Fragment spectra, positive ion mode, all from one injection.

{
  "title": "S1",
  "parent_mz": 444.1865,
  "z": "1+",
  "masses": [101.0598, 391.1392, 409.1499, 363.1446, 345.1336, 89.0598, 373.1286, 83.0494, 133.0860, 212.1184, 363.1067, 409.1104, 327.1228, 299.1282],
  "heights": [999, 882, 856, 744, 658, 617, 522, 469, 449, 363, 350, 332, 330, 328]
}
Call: Likely formula C20H26O10 ([M+NH4]+, ion C20H30NO10+). Eluted at 245 s.
Peak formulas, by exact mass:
  409.1499 C20H25O9+
  391.1392 C20H23O8+
  373.1286 C20H21O7+
  363.1446 C19H23O7+
  363.1067 C18H19O8+
  345.1336 C19H21O6+
  327.1228 C19H19O5+
  299.1282 C18H19O4+
  133.0860 C6H13O3+
  101.0598 C5H9O2+
  89.0598 C4H9O2+
  83.0494 C5H7O+

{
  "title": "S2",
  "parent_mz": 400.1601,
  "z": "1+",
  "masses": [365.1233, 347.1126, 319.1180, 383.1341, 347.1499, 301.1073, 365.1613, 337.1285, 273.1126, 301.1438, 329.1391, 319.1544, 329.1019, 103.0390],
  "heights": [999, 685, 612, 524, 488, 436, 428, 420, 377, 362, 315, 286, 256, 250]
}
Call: Likely formula C18H22O9 ([M+NH4]+, ion C18H26NO9+). Eluted at 246 s.
Peak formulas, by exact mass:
  383.1341 C18H23O9+
  365.1233 C18H21O8+
  347.1126 C18H19O7+
  337.1285 C17H21O7+
  329.1019 C18H17O6+
  319.1180 C17H19O6+
  301.1073 C17H17O5+
  273.1126 C16H17O4+
  103.0390 C4H7O3+

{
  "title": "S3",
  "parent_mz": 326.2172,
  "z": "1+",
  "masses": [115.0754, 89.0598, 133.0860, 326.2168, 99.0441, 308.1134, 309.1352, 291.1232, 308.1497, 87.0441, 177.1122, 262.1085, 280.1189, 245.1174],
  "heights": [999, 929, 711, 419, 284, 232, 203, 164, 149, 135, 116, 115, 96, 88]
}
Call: Likely formula C14H28O7 ([M+NH4]+, ion C14H32NO7+). Eluted at 249 s.
Ranked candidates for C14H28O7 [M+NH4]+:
  C=COCCOCCOCCOCCOCCOCCO 0.13
  21-Crown-7, C1COCCOCCOCCOCCOCCOCCO1 0.03
  other 0.84
Peak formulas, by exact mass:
  326.2168 C14H32NO7+ precursor
  177.1122 C8H17O4+
  133.0860 C6H13O3+
  115.0754 C6H11O2+
  99.0441 C5H7O2+
  89.0598 C4H9O2+
  87.0441 C4H7O2+

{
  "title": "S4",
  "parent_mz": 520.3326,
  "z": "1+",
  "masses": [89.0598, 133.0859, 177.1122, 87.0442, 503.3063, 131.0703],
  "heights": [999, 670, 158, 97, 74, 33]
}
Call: C22H46O12, seen as [M+NH4]+. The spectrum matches undecaethylene glycol, OCCOCCOCCOCCOCCOCCOCCOCCOCCOCCOCCO (MSI level 2). Isomers are not excluded. Compound class: Organic oxygen compounds > Organooxygen compounds. Eluted at 250 s.
Peak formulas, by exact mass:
  503.3063 C22H47O12+
  177.1122 C8H17O4+ (*CCOCCOCCOCCO)
  133.0859 C6H13O3+ (*CCOCCOCCO)
  131.0703 C6H11O3+
  89.0598 C4H9O2+ (*CCOCCO)
  87.0442 C4H7O2+

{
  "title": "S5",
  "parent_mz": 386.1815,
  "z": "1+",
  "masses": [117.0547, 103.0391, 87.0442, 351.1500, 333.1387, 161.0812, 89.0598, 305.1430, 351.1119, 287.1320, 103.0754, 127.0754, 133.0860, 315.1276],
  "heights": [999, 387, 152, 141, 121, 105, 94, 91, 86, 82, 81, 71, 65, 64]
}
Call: Likely formula C18H24O8 ([M+NH4]+, ion C18H28NO8+). Eluted at 251 s.
Peak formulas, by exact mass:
  161.0812 C7H13O4+
  133.0860 C6H13O3+
  127.0754 C7H11O2+
  117.0547 C5H9O3+
  103.0754 C5H11O2+
  103.0391 C4H7O3+
  89.0598 C4H9O2+
  87.0442 C4H7O2+

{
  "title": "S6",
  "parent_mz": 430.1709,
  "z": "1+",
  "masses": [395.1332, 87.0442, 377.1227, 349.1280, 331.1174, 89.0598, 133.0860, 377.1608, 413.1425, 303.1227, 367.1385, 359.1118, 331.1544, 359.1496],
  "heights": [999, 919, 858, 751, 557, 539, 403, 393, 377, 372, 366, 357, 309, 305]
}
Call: Likely formula C19H24O10 ([M+NH4]+, ion C19H28NO10+). Eluted at 253 s.
Peak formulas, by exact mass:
  395.1332 C19H23O9+
  377.1227 C19H21O8+
  367.1385 C18H23O8+
  359.1118 C19H19O7+
  349.1280 C18H21O7+
  331.1174 C18H19O6+
  303.1227 C17H19O5+
  133.0860 C6H13O3+
  89.0598 C4H9O2+
  87.0442 C4H7O2+

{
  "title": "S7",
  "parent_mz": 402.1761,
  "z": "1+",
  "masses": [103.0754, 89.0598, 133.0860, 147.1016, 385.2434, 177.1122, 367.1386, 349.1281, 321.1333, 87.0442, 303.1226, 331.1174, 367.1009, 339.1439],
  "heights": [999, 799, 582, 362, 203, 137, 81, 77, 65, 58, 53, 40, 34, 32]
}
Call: Likely formula C18H24O9 ([M+NH4]+, ion C18H28NO9+). Eluted at 253 s.
Peak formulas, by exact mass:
  367.1386 C18H23O8+
  349.1281 C18H21O7+
  321.1333 C17H21O6+
  303.1226 C17H19O5+
  177.1122 C8H17O4+
  147.1016 C7H15O3+
  133.0860 C6H13O3+
  103.0754 C5H11O2+
  89.0598 C4H9O2+
  87.0442 C4H7O2+

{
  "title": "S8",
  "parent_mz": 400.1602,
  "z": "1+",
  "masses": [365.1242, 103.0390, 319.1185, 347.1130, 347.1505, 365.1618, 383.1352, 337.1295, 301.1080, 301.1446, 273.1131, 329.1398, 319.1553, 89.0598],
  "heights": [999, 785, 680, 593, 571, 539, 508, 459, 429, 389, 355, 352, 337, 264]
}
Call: Likely formula C18H22O9 ([M+NH4]+, ion C18H26NO9+). Eluted at 253 s.
Peak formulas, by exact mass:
  365.1242 C18H21O8+
  347.1130 C18H19O7+
  319.1185 C17H19O6+
  301.1080 C17H17O5+
  273.1131 C16H17O4+
  103.0390 C4H7O3+
  89.0598 C4H9O2+

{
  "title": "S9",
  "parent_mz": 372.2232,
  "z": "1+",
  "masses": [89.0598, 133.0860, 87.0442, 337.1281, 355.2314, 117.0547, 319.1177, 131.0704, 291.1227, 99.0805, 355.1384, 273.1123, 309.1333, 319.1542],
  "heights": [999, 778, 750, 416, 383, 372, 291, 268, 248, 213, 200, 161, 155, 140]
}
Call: Likely formula C15H30O9 ([M+NH4]+, ion C15H34NO9+). Eluted at 254 s.
Peak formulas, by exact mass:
  133.0860 C6H13O3+
  131.0704 C6H11O3+
  117.0547 C5H9O3+
  99.0805 C6H11O+
  89.0598 C4H9O2+
  87.0442 C4H7O2+

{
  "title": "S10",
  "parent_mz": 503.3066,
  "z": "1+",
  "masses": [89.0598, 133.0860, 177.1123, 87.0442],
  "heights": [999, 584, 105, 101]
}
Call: Putatively undecaethylene glycol (C22H46O12, [M+H]+): OCCOCCOCCOCCOCCOCCOCCOCCOCCOCCOCCO A positional isomer or stereoisomer could give the same spectrum. Compound class: Organic oxygen compounds / Organooxygen compounds. Eluted at 254 s.
Peak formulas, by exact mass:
  177.1123 C8H17O4+ (*CCOCCOCCOCCO)
  133.0860 C6H13O3+ (*CCOCCOCCO)
  89.0598 C4H9O2+ (*CCOCCO)
  87.0442 C4H7O2+

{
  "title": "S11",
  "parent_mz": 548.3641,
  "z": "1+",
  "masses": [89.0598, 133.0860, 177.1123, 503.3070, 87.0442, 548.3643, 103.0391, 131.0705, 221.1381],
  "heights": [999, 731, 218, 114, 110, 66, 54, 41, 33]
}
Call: Likely formula C24H50O12 ([M+NH4]+, ion C24H54NO12+). Likely class: Organooxygen compounds. Eluted at 254 s.
Ranked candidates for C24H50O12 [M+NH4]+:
  CCOCCOCCOCCOCCOCCOCCOCCOCCOCCOCCOCCO (in silico) 0.13
  other 0.87
Peak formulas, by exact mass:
  548.3643 C24H54NO12+ precursor
  503.3070 C22H47O12+
  177.1123 C8H17O4+
  133.0860 C6H13O3+
  131.0705 C6H11O3+
  103.0391 C4H7O3+
  89.0598 C4H9O2+
  87.0442 C4H7O2+

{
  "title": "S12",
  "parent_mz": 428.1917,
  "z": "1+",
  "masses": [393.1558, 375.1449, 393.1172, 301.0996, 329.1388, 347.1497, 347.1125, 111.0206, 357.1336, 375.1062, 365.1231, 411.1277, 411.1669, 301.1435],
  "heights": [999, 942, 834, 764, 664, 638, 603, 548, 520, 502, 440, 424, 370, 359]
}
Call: Likely formula C20H26O9 ([M+NH4]+, ion C20H30NO9+). Eluted at 256 s.
Peak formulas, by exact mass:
  393.1558 C20H25O8+
  375.1449 C20H23O7+
  365.1231 C18H21O8+
  357.1336 C20H21O6+
  347.1497 C19H23O6+
  347.1125 C18H19O7+
  329.1388 C19H21O5+
  301.1435 C18H21O4+

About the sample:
Source given for the study: environmental samples
MS platform: Q Exactive
Study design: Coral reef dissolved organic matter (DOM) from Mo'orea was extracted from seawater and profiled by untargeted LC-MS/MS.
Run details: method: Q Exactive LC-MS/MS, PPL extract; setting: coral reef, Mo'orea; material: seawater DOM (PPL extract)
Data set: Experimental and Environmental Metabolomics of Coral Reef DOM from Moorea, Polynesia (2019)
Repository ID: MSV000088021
